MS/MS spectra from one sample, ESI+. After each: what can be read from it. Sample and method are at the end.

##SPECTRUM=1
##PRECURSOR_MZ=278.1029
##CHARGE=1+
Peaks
#1 84.9598: 3
#2 115.0544: 2
#3 133.0651: 4 "C9H9O+"
#4 143.0499: 2
#5 147.0445: 10 "C9H7O2+"
#6 161.0600: 12 "C10H9O2+"
#7 171.0444: 10 "C11H7O2+"
#8 189.0550: 100 "C11H9O3+ (C3H7NO2 lost)"
#9 192.0335: 2
#10 210.0441: 4
#11 211.0646: 5
#12 226.9193: 3
#13 231.9936: 3
#14 236.0236: 2
#15 254.9108: 4
#16 255.0316: 3
#17 255.0542: 3
#18 278.1024: 3 "precursor"
Call: Composition C14H16NO5+; not identified further. Estimated probability 0.95. CE 30.

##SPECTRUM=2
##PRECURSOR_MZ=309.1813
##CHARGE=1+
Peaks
#1 81.0336: 2 "C5H5O+"
#2 89.0597: 1
#3 133.0859: 1
#4 150.0915: 3 "C9H12NO+"
#5 241.1548: 1 "C12H21N2O3+ (C4H4O lost)"
#6 291.1220: 1
#7 309.1813: 100 "precursor"
Call: Ion C16H25N2O4+, likely [M+H]+ of C16H24N2O4; structure open. Class: Carboxylic acids and derivatives. Estimated probability 0.89. CE 10.
Possible structures for C16H24N2O4 [M+H]+ (probability): 7% CCC(C)C(NC(=O)C1CCCN1Cc1ccco1)C(=O)O (in silico); 4% CC(C)CC(NC(=O)C1CCCN1Cc1ccco1)C(=O)O (in silico); 89% something else

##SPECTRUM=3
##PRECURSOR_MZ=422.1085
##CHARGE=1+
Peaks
#1 56.9649: 2
#2 69.0335: 2
#3 71.0346: 1
#4 82.0027: 2
#5 85.0286: 10 "C4H5O2+"
#6 95.0125: 3
#7 113.0234: 2
#8 141.0183: 5 "C6H5O4+"
#9 157.0651: 18 "C11H9O+"
#10 184.9757: 2
#11 185.0599: 29 "C12H9O2+"
#12 198.0428: 2
#13 229.0497: 100 "C13H9O4+"
#14 229.1365: 2
#15 229.9785: 2
#16 254.0585: 2
#17 268.9645: 2
#18 351.8210: 2
Call: Composition C19H20NO10+; not identified further. Estimated probability 1.00. CE 50.

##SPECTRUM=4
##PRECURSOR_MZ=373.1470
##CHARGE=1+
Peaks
#1 84.0809: 2
#2 133.0858: 2
#3 179.1048: 3
#4 180.1785: 1
#5 197.0469: 2
#6 197.1149: 100 "C9H18NaO3+"
#7 199.0213: 4 "C6H8NaO6+"
#8 293.1583: 6
#9 301.8413: 1
#10 306.2895: 1
#11 309.2307: 2
#12 314.1500: 1
#13 329.0540: 2
#14 354.0887: 1
#15 355.1109: 2
Call: Ion C15H26NaO9+, likely [M+Na]+ of C15H26O9; structure open. Estimated probability 0.96. CE 25.

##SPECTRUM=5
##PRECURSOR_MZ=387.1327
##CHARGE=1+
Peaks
#1 178.0319: 28
#2 193.1221: 5 "C12H17O2+"
#3 207.0585: 2
#4 210.1463: 3
#5 211.1309: 4
#6 211.1802: 3
#7 213.0433: 21 "C10H10KN2O+"
#8 231.0539: 78 "C10H12KN2O2+"
#9 232.0572: 5
#10 249.0644: 11 "C10H14KN2O3+"
#11 271.1218: 2
#12 296.0739: 5
#13 298.0896: 2
#14 299.1165: 3
#15 327.1123: 3
#16 356.0951: 8
#17 369.1222: 3
#18 387.1332: 100 "precursor"
Call: Composition C18H24KN2O5+; not identified further. Another ion of the same compound would help confirm this. Estimated probability 0.91. CE 20.

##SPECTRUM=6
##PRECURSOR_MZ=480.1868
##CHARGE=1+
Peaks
#1 100.0758: 1
#2 102.0915: 1
#3 137.0600: 3
#4 199.1120: 2
#5 203.0704: 94 "C12H11O3+"
#6 304.1545: 100 "C17H22NO4+"
#7 480.1845: 4 "precursor"
Call: The ion is best explained as C23H30NO10+. CE 30.

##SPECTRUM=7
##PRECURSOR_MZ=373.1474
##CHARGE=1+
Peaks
#1 59.0491: 3
#2 89.0598: 2
#3 103.0389: 6 "C4H7O3+"
#4 103.0758: 6 "C5H11O2+"
#5 104.0789: 3
#6 148.0681: 2
#7 148.1046: 2
#8 160.0156: 2
#9 178.2267: 4
#10 179.1045: 7 "C9H16NaO2+"
#11 189.0434: 4
#12 197.0628: 2
#13 197.1150: 100 "C9H18NaO3+"
#14 199.0214: 3
#15 204.0740: 6
#16 277.9950: 2
#17 303.9981: 2
#18 314.1497: 2
Call: Ion C15H26NaO9+, likely [M+Na]+ of C15H26O9; structure open. Estimated probability 0.95. CE 30.

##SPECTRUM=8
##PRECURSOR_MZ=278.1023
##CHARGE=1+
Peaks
#1 189.0545: 100 "C11H9O3+ (C3H7NO2 lost)"
#2 237.0423: 1
#3 250.0358: 1
#4 255.0318: 3
#5 255.0528: 3
#6 260.0912: 2
#7 260.1037: 1
#8 278.1006: 39 "precursor"
Call: Composition C14H16NO5+; not identified further. Estimated probability 0.95. CE 10.

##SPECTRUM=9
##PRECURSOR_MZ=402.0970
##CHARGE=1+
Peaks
#1 139.0750: 5 "C8H11O2+"
#2 159.9815: 6 "C3H2N3O3S+"
#3 182.0023: 5 "C6H4N3O2S+"
#4 184.0179: 49 "C6H6N3O2S+"
#5 202.0284: 10
#6 225.1097: 7
#7 228.0078: 14 "C7H6N3O4S+"
#8 229.0157: 20 "C7H7N3O4S+•"
#9 230.0234: 15 "C7H8N3O4S+"
#10 246.0182: 8 "C7H8N3O5S+"
#11 247.0261: 100 "C7H9N3O5S+•"
#12 292.0755: 8 "C13H14N3O3S+"
#13 294.0912: 10 "C13H16N3O3S+"
#14 310.0861: 6 "C13H16N3O4S+ (C2H4O4 lost)"
#15 338.0809: 19 "C14H16N3O5S+ (CH2O2 + H2O lost)"
#16 356.0915: 15 "C14H18N3O6S+ (CH2O2 lost)"
#17 384.0864: 29 "C15H18N3O7S+ (H2O lost)"
#18 385.0927: 12
Call: Ion C15H20N3O8S+; neutral C15H19N3O8S, RDBE 8; structure open. CE 30.

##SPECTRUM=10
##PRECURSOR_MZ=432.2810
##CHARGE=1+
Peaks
#1 84.0810: 3
#2 85.0284: 3
#3 87.0440: 8 "C4H7O2+"
#4 89.0599: 100 "C4H9O2+ (piece *CCOCCO)"
#5 98.9843: 3
#6 103.0389: 5 "C4H7O3+"
#7 114.0661: 6
#8 123.0439: 7 "C7H7O2+"
#9 133.0860: 34 "C6H13O3+ (piece *CCOCCOCCO)"
#10 142.0862: 5
#11 149.0235: 4
#12 151.0758: 12 "C9H11O2+"
#13 163.0386: 5 "C9H7O3+"
#14 167.0526: 13
#15 175.1115: 7 "C12H15O+"
#16 178.2255: 4
#17 203.1065: 6 "C13H15O2+"
#18 257.0808: 6
Call: [M+NH4]+ of C18H38O10: Nonaethylene glycol, OCCOCCOCCOCCOCCOCCOCCOCCOCCO. Estimated probability 0.93. CE 40.
Possible structures for C18H38O10 [M+NH4]+ (probability): 93% Nonaethylene glycol, OCCOCCOCCOCCOCCOCCOCCOCCOCCO; 7% something else

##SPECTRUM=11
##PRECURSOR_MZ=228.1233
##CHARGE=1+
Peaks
#1 83.0857: 3 "C6H11+"
#2 95.0860: 6 "C7H11+"
#3 109.1012: 4 "C8H13+"
#4 114.0554: 7 "C5H8NO2+"
#5 126.0553: 4 "C6H8NO2+"
#6 157.9928: 3
#7 158.9884: 5
#8 163.9401: 2
#9 163.9651: 3
#10 175.1488: 9
#11 182.0041: 5
#12 182.1180: 41 "C10H16NO2+ (CH2O2 lost)"
#13 186.9832: 6
#14 193.1590: 3
#15 200.0149: 15
#16 201.0101: 3
#17 210.0880: 4
#18 228.1235: 100 "precursor"
Call: Composition C11H18NO4+; not identified further. Class: Carboxylic acids and derivatives. Estimated probability 0.95. CE 20.

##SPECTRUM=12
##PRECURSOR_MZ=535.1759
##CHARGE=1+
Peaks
#1 72.0811: 6 "C4H10N+"
#2 178.0326: 100 "C9H8NOS+"
#3 223.0908: 4
#4 314.0852: 4
#5 359.1433: 25 "C19H23N2O3S+"
#6 490.1190: 2
#7 535.1757: 48 "precursor"
Call: Ion C25H31N2O9S+, likely [M+H]+ of C25H30N2O9S; structure open. Class: Benzothiazepines. Estimated probability 0.94. CE 25.
Possible structures for C25H30N2O9S [M+H]+ (probability): 16% CN(C)CCN1C(=O)C(OC2OC(C(=O)O)C(O)C(O)C2O)C(c2ccc(O)cc2)Sc2ccccc21 (in silico); 84% something else

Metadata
Species named by the depositors: Homo sapiens
Study: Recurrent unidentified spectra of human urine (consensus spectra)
